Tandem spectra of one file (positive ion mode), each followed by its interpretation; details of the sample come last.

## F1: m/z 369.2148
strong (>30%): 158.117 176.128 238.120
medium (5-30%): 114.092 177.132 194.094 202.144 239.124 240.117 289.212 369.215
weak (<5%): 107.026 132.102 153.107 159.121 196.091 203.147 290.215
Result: Unassigned. It comes off at 24 s.

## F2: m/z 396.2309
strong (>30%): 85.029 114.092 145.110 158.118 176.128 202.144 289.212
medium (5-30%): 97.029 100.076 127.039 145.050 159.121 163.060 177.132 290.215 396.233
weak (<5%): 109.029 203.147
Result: Unassigned. It comes off at 21 s.

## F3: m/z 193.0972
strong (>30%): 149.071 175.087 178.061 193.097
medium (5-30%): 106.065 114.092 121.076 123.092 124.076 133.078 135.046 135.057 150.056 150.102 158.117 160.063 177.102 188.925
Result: Composition C10H13N2O2+; not identified further. It comes off at 28 s.
Fragment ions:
106.065: C7H8N+ loss of C3H5NO2
121.076: C7H9N2+ loss of C3H4O2
123.092: C7H11N2+ loss of C3H2O2
124.076: C7H10NO+ loss of C3H3NO
133.078: C8H9N2+ loss of C2H4O2
135.046: C8H7O2+ loss of C2H6N2
135.057: C7H7N2O+ loss of C3H6O
149.071: C8H9N2O+ loss of C2H4O
150.056: C8H8NO2+ loss of C2H5N
175.087: C10H11N2O+ loss of H2O
193.097: C10H13N2O2+ (precursor)

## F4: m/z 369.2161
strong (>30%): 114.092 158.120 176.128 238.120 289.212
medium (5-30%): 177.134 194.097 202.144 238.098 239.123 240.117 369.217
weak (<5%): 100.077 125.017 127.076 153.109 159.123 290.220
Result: Not annotated. It comes off at 31 s.

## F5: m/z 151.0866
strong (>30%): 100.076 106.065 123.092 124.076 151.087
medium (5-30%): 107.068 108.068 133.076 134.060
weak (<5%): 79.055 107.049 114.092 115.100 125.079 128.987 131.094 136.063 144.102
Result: C8H11N2O+; most likely C8H10N2O as [M+H]+. No structure assigned. It comes off at 33 s.
Fragment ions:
79.055: C6H7+ loss of C2H4N2O
106.065: C7H8N+ loss of CH3NO
107.049: C7H7O+ loss of CH4N2
123.092: C7H11N2+ loss of CO
124.076: C7H10NO+ loss of HCN
133.076: C8H9N2+ loss of H2O
134.060: C8H8NO+ loss of NH3
151.087: C8H11N2O+ (precursor)

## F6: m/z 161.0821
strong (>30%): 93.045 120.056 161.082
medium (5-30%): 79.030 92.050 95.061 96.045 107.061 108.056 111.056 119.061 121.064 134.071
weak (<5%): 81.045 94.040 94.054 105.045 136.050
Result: Composition C8H9N4+; not identified further. It comes off at 3 s.
Fragment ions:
79.030: C4H3N2+ loss of C4H6N2
92.050: C6H6N+ loss of C2H3N3
93.045: C5H5N2+ loss of C3H4N2
95.061: C5H7N2+ loss of C3H2N2
107.061: C6H7N2+ loss of C2H2N2
108.056: C5H6N3+ loss of C3H3N
119.061: C7H7N2+ loss of CH2N2
120.056: C6H6N3+ loss of C2H3N
134.071: C7H8N3+ loss of HCN
161.082: C8H9N4+ (precursor)

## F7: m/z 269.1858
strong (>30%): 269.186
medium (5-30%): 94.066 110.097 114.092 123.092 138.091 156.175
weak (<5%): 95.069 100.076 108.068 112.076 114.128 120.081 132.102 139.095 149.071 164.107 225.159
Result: Composition C14H25N2O3+; not identified further. It comes off at 66 s.
Fragment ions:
94.066: C6H8N+
100.076: C5H10NO+
110.097: C7H12N+
114.092: C6H12NO+
120.081: C8H10N+
123.092: C7H11N2+
132.102: C6H14NO2+
138.091: C8H12NO+
156.175: C10H22N+
225.159: C12H21N2O2+ loss of C2H4O
269.186: C14H25N2O3+ (precursor)

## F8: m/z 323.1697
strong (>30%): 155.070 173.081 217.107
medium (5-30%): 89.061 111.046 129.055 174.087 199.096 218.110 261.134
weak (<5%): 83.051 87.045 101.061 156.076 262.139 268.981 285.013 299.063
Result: Composition C14H27O8+; not identified further. Likely class: Fatty Acyls. It comes off at 4 s.
Fragment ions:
89.061: C4H9O2+
101.061: C5H9O2+
111.046: C6H7O2+
129.055: C6H9O3+
217.107: C10H17O5+
261.134: C12H21O6+ loss of C2H6O2

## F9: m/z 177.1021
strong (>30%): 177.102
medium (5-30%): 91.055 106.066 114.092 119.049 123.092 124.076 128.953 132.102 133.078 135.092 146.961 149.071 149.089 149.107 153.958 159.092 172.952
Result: C10H13N2O+; most likely C10H12N2O as [M+H]+. No structure assigned. It comes off at 57 s.
Fragment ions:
91.055: C7H7+ loss of C3H6N2O
106.066: C7H8N+ loss of C3H5NO
119.049: C8H7O+ loss of C2H6N2
123.092: C7H11N2+ loss of C3H2O
124.076: C7H10NO+ loss of C3H3N
133.078: C8H9N2+ loss of C2H4O
135.092: C8H11N2+ loss of C2H2O
149.071: C8H9N2O+ loss of C2H4
149.107: C9H13N2+ loss of CO
159.092: C10H11N2+ loss of H2O
177.102: C10H13N2O+ (precursor)
Structure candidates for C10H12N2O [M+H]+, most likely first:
N-(3-amino-4-methylphenyl)prop-2-enamide, C=CC(=O)Nc1ccc(C)c(N)c1, p=0.17
something else, p=0.83

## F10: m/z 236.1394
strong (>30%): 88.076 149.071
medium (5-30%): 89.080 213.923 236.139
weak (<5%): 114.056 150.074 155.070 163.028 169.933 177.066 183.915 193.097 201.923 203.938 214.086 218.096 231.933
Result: C12H18N3O2+; most likely C12H17N3O2 as [M+H]+. No structure assigned. It comes off at 60 s.
Fragment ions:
88.076: C4H10NO+
149.071: C8H9N2O+ loss of C4H9NO
236.139: C12H18N3O2+ (precursor)
Structure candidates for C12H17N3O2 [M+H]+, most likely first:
N-(3-amino-4-methylphenyl)morpholine-4-carboxamide, Cc1ccc(NC(=O)N2CCOCC2)cc1N, p=0.23
N-(5-amino-2-methylphenyl)morpholine-4-carboxamide, Cc1ccc(N)cc1NC(=O)N1CCOCC1, p=0.05
something else, p=0.72

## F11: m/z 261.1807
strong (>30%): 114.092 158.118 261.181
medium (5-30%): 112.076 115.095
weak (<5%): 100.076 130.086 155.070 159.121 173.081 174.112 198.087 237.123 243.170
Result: C12H25N2O4+; most likely C12H24N2O4 as [M+H]+. No structure assigned. It comes off at 45 s.
Fragment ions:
100.076: C5H10NO+
112.076: C6H10NO+
114.092: C6H12NO+
158.118: C8H16NO2+
261.181: C12H25N2O4+ (precursor)
Structure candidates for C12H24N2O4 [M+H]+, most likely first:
[O-][N+]1(CCOCCN2CCOCC2)CCOCC1 (in silico), p=0.12
something else, p=0.88

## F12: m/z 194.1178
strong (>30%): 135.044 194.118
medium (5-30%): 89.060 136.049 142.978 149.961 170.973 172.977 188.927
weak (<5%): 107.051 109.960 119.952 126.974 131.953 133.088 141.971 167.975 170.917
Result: Composition C11H16NO2+; not identified further. It comes off at 11 s.
Fragment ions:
107.051: C7H7O+ loss of C4H9NO
135.044: C8H7O2+ loss of C3H9N
194.118: C11H16NO2+ (precursor)

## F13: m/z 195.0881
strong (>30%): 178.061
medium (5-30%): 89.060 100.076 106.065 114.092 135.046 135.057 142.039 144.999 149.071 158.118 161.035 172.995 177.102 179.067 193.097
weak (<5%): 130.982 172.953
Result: C8H11N4O2+; most likely C8H10N4O2 as [M+H]+. No structure assigned. It comes off at 40 s.
Fragment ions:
100.076: C5H10NO+ loss of C3HN3O
106.065: C7H8N+ loss of CH3N3O2
135.057: C7H7N2O+ loss of CH4N2O
178.061: C8H8N3O2+ loss of NH3

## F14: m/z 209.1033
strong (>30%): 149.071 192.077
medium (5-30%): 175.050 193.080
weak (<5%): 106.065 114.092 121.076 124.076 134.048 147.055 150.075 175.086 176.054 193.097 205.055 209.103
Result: Composition C9H13N4O2+; not identified further. It comes off at 52 s.
Fragment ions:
149.071: C8H9N2O+ loss of CH4N2O
192.077: C9H10N3O2+ loss of NH3
209.103: C9H13N4O2+ (precursor)
Structure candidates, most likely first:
[3-(carbamoylamino)-4-methylphenyl]urea, Cc1ccc(NC(N)=O)cc1NC(N)=O as [M+H]+, p=0.19
[3-(carbamoylamino)-2-methylphenyl]urea, Cc1c(NC(N)=O)cccc1NC(N)=O as [M+H]+, p=0.06
(3-isocyanato-4-methylphenyl)urea, Cc1ccc(NC(N)=O)cc1N=C=O as [M+NH4]+, p=0.05
something else, p=0.70

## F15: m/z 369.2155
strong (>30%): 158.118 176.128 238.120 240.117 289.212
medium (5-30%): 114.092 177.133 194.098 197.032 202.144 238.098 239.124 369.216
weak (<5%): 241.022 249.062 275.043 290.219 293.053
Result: No annotation. It comes off at 58 s.

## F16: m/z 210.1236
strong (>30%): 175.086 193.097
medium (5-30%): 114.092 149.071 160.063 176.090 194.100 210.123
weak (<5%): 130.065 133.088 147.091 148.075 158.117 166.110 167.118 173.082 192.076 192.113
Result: C10H16N3O2+; most likely C10H15N3O2 as [M+H]+. No structure assigned. Likely class: Benzene and substituted derivatives. It comes off at 29 s.
Fragment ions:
114.092: C6H12NO+ loss of C4H4N2O
149.071: C8H9N2O+ loss of C2H7NO
175.086: C10H11N2O+ loss of H2O + NH3
193.097: C10H13N2O2+ loss of NH3
210.123: C10H16N3O2+ (precursor)

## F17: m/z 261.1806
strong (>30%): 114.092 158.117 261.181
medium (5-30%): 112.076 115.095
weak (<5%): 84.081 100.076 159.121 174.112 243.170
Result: C12H25N2O4+; most likely C12H24N2O4 as [M+H]+. No structure assigned. It comes off at 17 s.
Fragment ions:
100.076: C5H10NO+
112.076: C6H10NO+
114.092: C6H12NO+
158.117: C8H16NO2+
261.181: C12H25N2O4+ (precursor)
Structure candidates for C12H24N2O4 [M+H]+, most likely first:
[O-][N+]1(CCOCCN2CCOCC2)CCOCC1 (in silico), p=0.12
something else, p=0.88

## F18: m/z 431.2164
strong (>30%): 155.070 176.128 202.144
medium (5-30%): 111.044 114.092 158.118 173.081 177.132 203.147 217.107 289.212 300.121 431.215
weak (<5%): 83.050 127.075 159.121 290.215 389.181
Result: Unassigned. It comes off at 19 s.

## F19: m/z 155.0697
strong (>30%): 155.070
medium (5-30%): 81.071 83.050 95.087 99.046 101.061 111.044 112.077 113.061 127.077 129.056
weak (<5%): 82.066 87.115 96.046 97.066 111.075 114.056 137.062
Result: Composition C8H11O3+; not identified further. May be an in-source fragment. It comes off at 7 s.
Fragment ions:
81.071: C6H9+ loss of C2H2O3
83.050: C5H7O+ loss of C3H4O2
97.066: C6H9O+ loss of C2H2O2
99.046: C5H7O2+ loss of C3H4O
101.061: C5H9O2+ loss of C3H2O
111.044: C6H7O2+ loss of C2H4O
113.061: C6H9O2+ loss of C2H2O
127.077: C7H11O2+ loss of CO
129.056: C6H9O3+ loss of C2H2
137.062: C8H9O2+ loss of H2O

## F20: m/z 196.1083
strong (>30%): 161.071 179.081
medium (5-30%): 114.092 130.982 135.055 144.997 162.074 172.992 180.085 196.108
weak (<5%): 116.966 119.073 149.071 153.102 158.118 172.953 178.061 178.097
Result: C9H14N3O2+; most likely C9H13N3O2 as [M+H]+. No structure assigned. It comes off at 28 s.
Fragment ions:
114.092: C6H12NO+ loss of C3H2N2O
135.055: C7H7N2O+ loss of C2H7NO
161.071: C9H9N2O+ loss of H2O + NH3
178.097: C9H12N3O+ loss of H2O
179.081: C9H11N2O2+ loss of NH3
196.108: C9H14N3O2+ (precursor)

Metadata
Organism: Homo sapiens
Mass spectrometer: Q Exactive
Preparation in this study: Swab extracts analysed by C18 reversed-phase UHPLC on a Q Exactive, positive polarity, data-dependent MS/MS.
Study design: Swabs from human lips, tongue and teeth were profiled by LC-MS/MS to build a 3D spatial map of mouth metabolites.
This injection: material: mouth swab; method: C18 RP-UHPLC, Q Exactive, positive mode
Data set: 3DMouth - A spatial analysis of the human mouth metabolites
